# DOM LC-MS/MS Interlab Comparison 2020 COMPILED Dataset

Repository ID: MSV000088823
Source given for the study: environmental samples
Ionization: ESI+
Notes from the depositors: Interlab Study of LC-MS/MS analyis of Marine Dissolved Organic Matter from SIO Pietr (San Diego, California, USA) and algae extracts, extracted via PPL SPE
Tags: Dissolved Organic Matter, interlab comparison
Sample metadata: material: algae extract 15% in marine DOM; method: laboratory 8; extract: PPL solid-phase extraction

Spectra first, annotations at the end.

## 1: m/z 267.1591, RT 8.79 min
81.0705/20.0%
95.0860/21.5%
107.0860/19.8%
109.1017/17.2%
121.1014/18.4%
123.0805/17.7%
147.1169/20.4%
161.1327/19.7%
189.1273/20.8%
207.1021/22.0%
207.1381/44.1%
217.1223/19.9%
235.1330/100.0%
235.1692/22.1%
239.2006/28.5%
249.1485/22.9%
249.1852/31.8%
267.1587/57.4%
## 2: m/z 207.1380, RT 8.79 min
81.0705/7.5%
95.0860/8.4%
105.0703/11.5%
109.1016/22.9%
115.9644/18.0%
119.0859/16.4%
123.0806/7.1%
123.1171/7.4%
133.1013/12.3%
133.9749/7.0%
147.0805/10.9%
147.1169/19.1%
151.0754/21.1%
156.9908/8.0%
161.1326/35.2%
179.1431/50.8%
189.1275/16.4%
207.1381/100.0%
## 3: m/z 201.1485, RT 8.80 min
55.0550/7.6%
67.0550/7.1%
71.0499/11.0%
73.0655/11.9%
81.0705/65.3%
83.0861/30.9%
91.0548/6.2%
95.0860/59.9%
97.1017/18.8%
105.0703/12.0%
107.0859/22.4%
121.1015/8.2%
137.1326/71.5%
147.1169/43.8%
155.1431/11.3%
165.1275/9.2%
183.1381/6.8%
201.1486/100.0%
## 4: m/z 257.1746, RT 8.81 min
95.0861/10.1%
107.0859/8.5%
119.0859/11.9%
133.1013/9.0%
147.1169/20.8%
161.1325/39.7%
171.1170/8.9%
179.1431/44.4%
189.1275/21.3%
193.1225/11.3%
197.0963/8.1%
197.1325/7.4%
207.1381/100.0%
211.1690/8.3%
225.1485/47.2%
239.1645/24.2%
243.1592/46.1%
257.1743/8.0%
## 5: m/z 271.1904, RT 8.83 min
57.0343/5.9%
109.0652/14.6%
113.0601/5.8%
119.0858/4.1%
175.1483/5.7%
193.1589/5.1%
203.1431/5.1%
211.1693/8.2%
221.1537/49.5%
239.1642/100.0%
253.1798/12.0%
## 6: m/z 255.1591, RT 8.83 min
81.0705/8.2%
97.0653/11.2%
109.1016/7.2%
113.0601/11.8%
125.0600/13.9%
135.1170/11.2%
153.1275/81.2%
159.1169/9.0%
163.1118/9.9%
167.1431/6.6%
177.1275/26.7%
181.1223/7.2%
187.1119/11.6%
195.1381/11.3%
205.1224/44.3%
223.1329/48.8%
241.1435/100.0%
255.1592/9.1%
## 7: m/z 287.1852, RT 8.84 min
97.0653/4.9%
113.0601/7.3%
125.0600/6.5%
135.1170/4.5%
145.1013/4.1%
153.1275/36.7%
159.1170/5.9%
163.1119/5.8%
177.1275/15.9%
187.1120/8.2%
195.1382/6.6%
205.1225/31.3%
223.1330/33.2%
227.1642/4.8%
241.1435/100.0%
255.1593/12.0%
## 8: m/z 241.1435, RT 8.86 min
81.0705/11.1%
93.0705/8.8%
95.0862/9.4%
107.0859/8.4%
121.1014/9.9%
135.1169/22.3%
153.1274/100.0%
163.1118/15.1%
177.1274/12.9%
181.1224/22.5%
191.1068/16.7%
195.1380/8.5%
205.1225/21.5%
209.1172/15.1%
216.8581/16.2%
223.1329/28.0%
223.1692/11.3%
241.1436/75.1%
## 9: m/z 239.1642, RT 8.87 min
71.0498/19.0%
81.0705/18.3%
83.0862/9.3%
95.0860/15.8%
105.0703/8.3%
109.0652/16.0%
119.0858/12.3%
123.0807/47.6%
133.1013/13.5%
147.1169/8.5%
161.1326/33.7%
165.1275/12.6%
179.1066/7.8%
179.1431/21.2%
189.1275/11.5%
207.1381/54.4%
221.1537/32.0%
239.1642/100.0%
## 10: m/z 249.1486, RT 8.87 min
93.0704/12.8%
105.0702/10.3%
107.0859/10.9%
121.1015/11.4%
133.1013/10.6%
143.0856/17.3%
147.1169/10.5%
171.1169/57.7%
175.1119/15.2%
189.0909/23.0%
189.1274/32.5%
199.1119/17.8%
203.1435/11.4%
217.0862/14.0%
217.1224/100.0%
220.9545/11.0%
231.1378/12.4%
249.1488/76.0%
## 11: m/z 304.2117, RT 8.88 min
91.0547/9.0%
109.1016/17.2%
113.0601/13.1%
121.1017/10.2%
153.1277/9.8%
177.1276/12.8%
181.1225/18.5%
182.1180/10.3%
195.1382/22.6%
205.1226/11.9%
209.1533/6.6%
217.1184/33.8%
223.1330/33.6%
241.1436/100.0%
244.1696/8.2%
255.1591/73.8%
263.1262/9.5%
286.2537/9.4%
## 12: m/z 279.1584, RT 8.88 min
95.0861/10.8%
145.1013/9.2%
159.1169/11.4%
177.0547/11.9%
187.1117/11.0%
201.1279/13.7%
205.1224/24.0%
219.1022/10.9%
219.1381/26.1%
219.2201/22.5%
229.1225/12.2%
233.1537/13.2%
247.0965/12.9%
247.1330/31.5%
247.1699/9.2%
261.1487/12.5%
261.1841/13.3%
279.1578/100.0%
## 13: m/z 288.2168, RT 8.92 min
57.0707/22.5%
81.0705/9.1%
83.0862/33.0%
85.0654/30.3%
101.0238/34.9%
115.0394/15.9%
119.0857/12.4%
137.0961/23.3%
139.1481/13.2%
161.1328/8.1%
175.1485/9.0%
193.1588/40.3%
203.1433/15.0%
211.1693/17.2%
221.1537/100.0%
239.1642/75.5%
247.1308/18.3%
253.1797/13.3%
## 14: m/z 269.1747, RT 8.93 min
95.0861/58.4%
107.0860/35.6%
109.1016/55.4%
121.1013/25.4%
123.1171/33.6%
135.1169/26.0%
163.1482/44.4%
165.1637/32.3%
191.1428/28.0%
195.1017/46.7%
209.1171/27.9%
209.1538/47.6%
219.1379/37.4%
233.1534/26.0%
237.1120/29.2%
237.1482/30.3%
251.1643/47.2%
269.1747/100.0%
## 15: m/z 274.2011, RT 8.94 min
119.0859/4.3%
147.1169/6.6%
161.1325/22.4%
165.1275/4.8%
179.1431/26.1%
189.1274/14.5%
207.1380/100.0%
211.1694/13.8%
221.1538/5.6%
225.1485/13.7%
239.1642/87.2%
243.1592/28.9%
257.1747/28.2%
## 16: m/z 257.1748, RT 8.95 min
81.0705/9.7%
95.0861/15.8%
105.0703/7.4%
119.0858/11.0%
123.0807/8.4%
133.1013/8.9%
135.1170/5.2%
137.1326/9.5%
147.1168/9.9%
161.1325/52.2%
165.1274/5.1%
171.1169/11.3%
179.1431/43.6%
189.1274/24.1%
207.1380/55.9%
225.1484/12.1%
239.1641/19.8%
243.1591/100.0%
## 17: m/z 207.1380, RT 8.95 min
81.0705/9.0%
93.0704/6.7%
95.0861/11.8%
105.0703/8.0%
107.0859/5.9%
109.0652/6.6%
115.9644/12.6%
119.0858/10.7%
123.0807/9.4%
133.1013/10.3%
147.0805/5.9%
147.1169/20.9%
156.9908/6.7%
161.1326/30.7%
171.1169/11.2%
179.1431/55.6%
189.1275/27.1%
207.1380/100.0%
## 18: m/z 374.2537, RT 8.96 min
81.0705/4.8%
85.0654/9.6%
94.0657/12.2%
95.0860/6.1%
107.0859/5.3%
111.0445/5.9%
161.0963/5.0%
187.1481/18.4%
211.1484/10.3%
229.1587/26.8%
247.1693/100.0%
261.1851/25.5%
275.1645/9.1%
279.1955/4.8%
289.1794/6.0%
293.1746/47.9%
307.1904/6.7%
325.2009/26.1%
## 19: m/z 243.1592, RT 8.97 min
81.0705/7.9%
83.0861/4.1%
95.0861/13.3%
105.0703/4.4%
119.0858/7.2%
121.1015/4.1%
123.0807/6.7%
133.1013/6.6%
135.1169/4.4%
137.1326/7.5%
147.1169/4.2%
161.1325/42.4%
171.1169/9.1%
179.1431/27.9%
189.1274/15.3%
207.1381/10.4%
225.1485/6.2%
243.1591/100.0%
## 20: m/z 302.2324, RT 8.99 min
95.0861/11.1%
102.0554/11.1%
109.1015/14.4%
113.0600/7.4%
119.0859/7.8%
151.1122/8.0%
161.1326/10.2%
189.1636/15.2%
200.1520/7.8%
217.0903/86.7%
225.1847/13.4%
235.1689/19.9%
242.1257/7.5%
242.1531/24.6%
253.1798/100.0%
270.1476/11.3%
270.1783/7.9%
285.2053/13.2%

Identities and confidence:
1 (267.1591): The ion is C15H23O4+. (p = 0.99).
Annotated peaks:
  81.0705 C6H9+
  95.0860 C7H11+
  107.0860 C8H11+
  109.1017 C8H13+
  121.1014 C9H13+
  123.0805 C8H11O+
  147.1169 C11H15+
  161.1327 C12H17+
  189.1273 C13H17O+
  207.1021 C12H15O3+
  207.1381 C13H19O2+
  217.1223 C14H17O2+
  235.1330 C14H19O3+
  249.1485 C15H21O3+
  267.1587 C15H23O4+ precursor
2 (207.1380): The ion is C13H19O2+. May be an in-source fragment of 1.
Annotated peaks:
  81.0705 C6H9+
  95.0860 C7H11+
  105.0703 C8H9+
  109.1016 C8H13+
  119.0859 C9H11+
  123.0806 C8H11O+
  123.1171 C9H15+
  133.1013 C10H13+
  147.0805 C10H11O+
  147.1169 C11H15+
  151.0754 C9H11O2+
  161.1326 C12H17+
  179.1431 C12H19O+
  189.1275 C13H17O+
  207.1381 C13H19O2+ precursor
3 (201.1485): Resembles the [M+H-H2O]+ spectrum of Brassylic acid (O=C(O)CCCCCCCCCCCC(=O)O, m/z 227.1642); the precursor differs by -C2H2. Ion formula C11H21O3+. The formula is firmer than the structure.
Annotated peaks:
  55.0550 C4H7+
  67.0550 C5H7+
  71.0499 C4H7O+
  73.0655 C4H9O+
  81.0705 C6H9+
  83.0861 C6H11+
  91.0548 C7H7+
  95.0860 C7H11+
  97.1017 C7H13+
  105.0703 C8H9+
  107.0859 C8H11+
  121.1015 C9H13+
  137.1326 C10H17+
  147.1169 C11H15+
  155.1431 C10H19O+
  165.1275 C11H17O+
  183.1381 C11H19O2+
  201.1486 C11H21O3+ precursor
4 (257.1746): The ion is C14H25O4+. (p = 1.00).
Annotated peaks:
  95.0861 C7H11+
  107.0859 C8H11+
  119.0859 C9H11+
  133.1013 C10H13+
  147.1169 C11H15+
  161.1325 C12H17+
  171.1170 C13H15+
  179.1431 C12H19O+
  189.1275 C13H17O+
  193.1225 C12H17O2+
  207.1381 C13H19O2+
  211.1690 C13H23O2+
  225.1485 C13H21O3+
  239.1645 C14H23O3+
  243.1592 C13H23O4+
  257.1743 C14H25O4+ precursor
5 (271.1904): Likely formula C15H26O4 ([M+H]+, ion C15H27O4+). (p = 0.97).
Annotated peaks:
  57.0343 C3H5O+
  109.0652 C7H9O+
  113.0601 C6H9O2+
  119.0858 C9H11+
  175.1483 C13H19+
  193.1589 C13H21O+
  203.1431 C14H19O+
  211.1693 C13H23O2+
  221.1537 C14H21O2+
  239.1642 C14H23O3+
  253.1798 C15H25O3+
6 (255.1591): The ion is C14H23O4+. (p = 1.00).
Annotated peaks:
  81.0705 C6H9+
  97.0653 C6H9O+
  109.1016 C8H13+
  113.0601 C6H9O2+
  125.0600 C7H9O2+
  135.1170 C10H15+
  153.1275 C10H17O+
  159.1169 C12H15+
  163.1118 C11H15O+
  167.1431 C11H19O+
  177.1275 C12H17O+
  181.1223 C11H17O2+
  187.1119 C13H15O+
  195.1381 C12H19O2+
  205.1224 C13H17O2+
  223.1329 C13H19O3+
  241.1435 C13H21O4+
  255.1592 C14H23O4+ precursor
7 (287.1852): Likely formula C15H26O5 ([M+H]+, ion C15H27O5+). (p = 0.99).
Annotated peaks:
  97.0653 C6H9O+
  113.0601 C6H9O2+
  125.0600 C7H9O2+
  135.1170 C10H15+
  145.1013 C11H13+
  153.1275 C10H17O+
  159.1170 C12H15+
  177.1275 C12H17O+
  187.1120 C13H15O+
  195.1382 C12H19O2+
  205.1225 C13H17O2+
  223.1330 C13H19O3+
  227.1642 C13H23O3+
  241.1435 C13H21O4+
  255.1593 C14H23O4+
8 (241.1435): The ion is C13H21O4+. (p = 0.99).
Annotated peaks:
  81.0705 C6H9+
  93.0705 C7H9+
  95.0862 C7H11+
  107.0859 C8H11+
  121.1014 C9H13+
  135.1169 C10H15+
  153.1274 C10H17O+
  163.1118 C11H15O+
  177.1274 C12H17O+
  181.1224 C11H17O2+
  191.1068 C12H15O2+
  195.1380 C12H19O2+
  205.1225 C13H17O2+
  209.1172 C12H17O3+
  223.1329 C13H19O3+
  241.1436 C13H21O4+ precursor
9 (239.1642): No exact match. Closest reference: Methyl jasmonate, CCC=CCC1C(=O)CCC1CC(=O)OC ([M+H]+ 225.1485), shifted by +14.0157 (+CH2). Likely C14H22O3, observed as [M+H]+. Likely change: one more CH2 (methylated form or homolog). The scaffold is a hypothesis. Possibly an in-source product of 4.
Annotated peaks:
  71.0498 C4H7O+
  81.0705 C6H9+
  83.0862 C6H11+
  95.0860 C7H11+
  105.0703 C8H9+
  109.0652 C7H9O+
  119.0858 C9H11+
  123.0807 C8H11O+
  133.1013 C10H13+
  147.1169 C11H15+
  161.1326 C12H17+
  165.1275 C11H17O+
  179.1066 C11H15O2+
  179.1431 C12H19O+
  189.1275 C13H17O+
  207.1381 C13H19O2+
  221.1537 C14H21O2+
  239.1642 C14H23O3+ precursor
10 (249.1486): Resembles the [M+H-2H2O]+ spectrum of a known compound (COC(=O)C1=CC(O)C23OOC1CC2(C)CCC3C(C)C, m/z 261.1485); the precursor differs by -C. Ion formula C15H21O3+. The link is tentative.
Annotated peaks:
  93.0704 C7H9+
  105.0702 C8H9+
  107.0859 C8H11+
  121.1015 C9H13+
  133.1013 C10H13+
  143.0856 C11H11+
  147.1169 C11H15+
  171.1169 C13H15+
  175.1119 C12H15O+
  189.1274 C13H17O+
  199.1119 C14H15O+
  217.1224 C14H17O2+
  231.1378 C15H19O2+
  249.1488 C15H21O3+ precursor
11 (304.2117): Likely formula C15H26O5 ([M+NH4]+, ion C15H30NO5+).
Annotated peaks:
  91.0547 C7H7+
  109.1016 C8H13+
  113.0601 C6H9O2+
  121.1017 C9H13+
  153.1277 C10H17O+
  177.1276 C12H17O+
  195.1382 C12H19O2+
  205.1226 C13H17O2+
  209.1533 C13H21O2+
  223.1330 C13H19O3+
  241.1436 C13H21O4+
  255.1591 C14H23O4+
12 (279.1584): Not annotated.
13 (288.2168): The ion is C15H30NO4+.
Annotated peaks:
  57.0707 C4H9+
  81.0705 C6H9+
  83.0862 C6H11+
  85.0654 C5H9O+
  101.0238 C4H5O3+
  115.0394 C5H7O3+
  119.0857 C9H11+
  137.0961 C9H13O+
  139.1481 C10H19+
  161.1328 C12H17+
  175.1485 C13H19+
  193.1588 C13H21O+
  203.1433 C14H19O+
  211.1693 C13H23O2+
  221.1537 C14H21O2+
  239.1642 C14H23O3+
  253.1797 C15H25O3+
14 (269.1747): The ion is C15H25O4+. (p = 1.00).
Annotated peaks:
  95.0861 C7H11+
  107.0860 C8H11+
  109.1016 C8H13+
  121.1013 C9H13+
  123.1171 C9H15+
  135.1169 C10H15+
  163.1482 C12H19+
  165.1637 C12H21+
  191.1428 C13H19O+
  195.1017 C11H15O3+
  209.1171 C12H17O3+
  209.1538 C13H21O2+
  219.1379 C14H19O2+
  233.1534 C15H21O2+
  237.1482 C14H21O3+
  251.1643 C15H23O3+
  269.1747 C15H25O4+ precursor
15 (274.2011): The ion is C14H28NO4+.
Annotated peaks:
  119.0859 C9H11+
  147.1169 C11H15+
  161.1325 C12H17+
  165.1275 C11H17O+
  179.1431 C12H19O+
  189.1274 C13H17O+
  207.1380 C13H19O2+
  211.1694 C13H23O2+
  221.1538 C14H21O2+
  225.1485 C13H21O3+
  239.1642 C14H23O3+
  243.1592 C13H23O4+
  257.1747 C14H25O4+
16 (257.1748): The ion is C14H25O4+. (p = 1.00).
Annotated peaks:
  81.0705 C6H9+
  95.0861 C7H11+
  105.0703 C8H9+
  119.0858 C9H11+
  123.0807 C8H11O+
  133.1013 C10H13+
  135.1170 C10H15+
  137.1326 C10H17+
  147.1168 C11H15+
  161.1325 C12H17+
  165.1274 C11H17O+
  171.1169 C13H15+
  179.1431 C12H19O+
  189.1274 C13H17O+
  207.1380 C13H19O2+
  225.1484 C13H21O3+
  239.1641 C14H23O3+
  243.1591 C13H23O4+
17 (207.1380): The ion is C13H19O2+.
Annotated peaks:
  81.0705 C6H9+
  93.0704 C7H9+
  95.0861 C7H11+
  105.0703 C8H9+
  107.0859 C8H11+
  109.0652 C7H9O+
  119.0858 C9H11+
  123.0807 C8H11O+
  133.1013 C10H13+
  147.0805 C10H11O+
  147.1169 C11H15+
  161.1326 C12H17+
  171.1169 C13H15+
  179.1431 C12H19O+
  189.1275 C13H17O+
  207.1380 C13H19O2+ precursor
18 (374.2537): The ion is C19H36NO6+. (p = 1.00).
Annotated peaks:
  81.0705 C6H9+
  85.0654 C5H9O+
  95.0860 C7H11+
  107.0859 C8H11+
  111.0445 C6H7O2+
  161.0963 C11H13O+
  187.1481 C14H19+
  211.1484 C16H19+
  229.1587 C16H21O+
  247.1693 C16H23O2+
  261.1851 C17H25O2+
  275.1645 C17H23O3+
  279.1955 C17H27O3+
  293.1746 C17H25O4+
  307.1904 C18H27O4+
  325.2009 C18H29O5+
19 (243.1592): The ion is C13H23O4+.
Annotated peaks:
  81.0705 C6H9+
  83.0861 C6H11+
  95.0861 C7H11+
  105.0703 C8H9+
  119.0858 C9H11+
  121.1015 C9H13+
  123.0807 C8H11O+
  133.1013 C10H13+
  135.1169 C10H15+
  137.1326 C10H17+
  147.1169 C11H15+
  161.1325 C12H17+
  171.1169 C13H15+
  179.1431 C12H19O+
  189.1274 C13H17O+
  207.1381 C13H19O2+
  225.1485 C13H21O3+
  243.1591 C13H23O4+ precursor
20 (302.2324): Likely formula C16H28O4 ([M+NH4]+, ion C16H32NO4+).
Annotated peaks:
  95.0861 C7H11+
  109.1015 C8H13+
  113.0600 C6H9O2+
  119.0859 C9H11+
  151.1122 C10H15O+
  161.1326 C12H17+
  189.1636 C14H21+
  225.1847 C14H25O2+
  235.1689 C15H23O2+
  253.1798 C15H25O3+
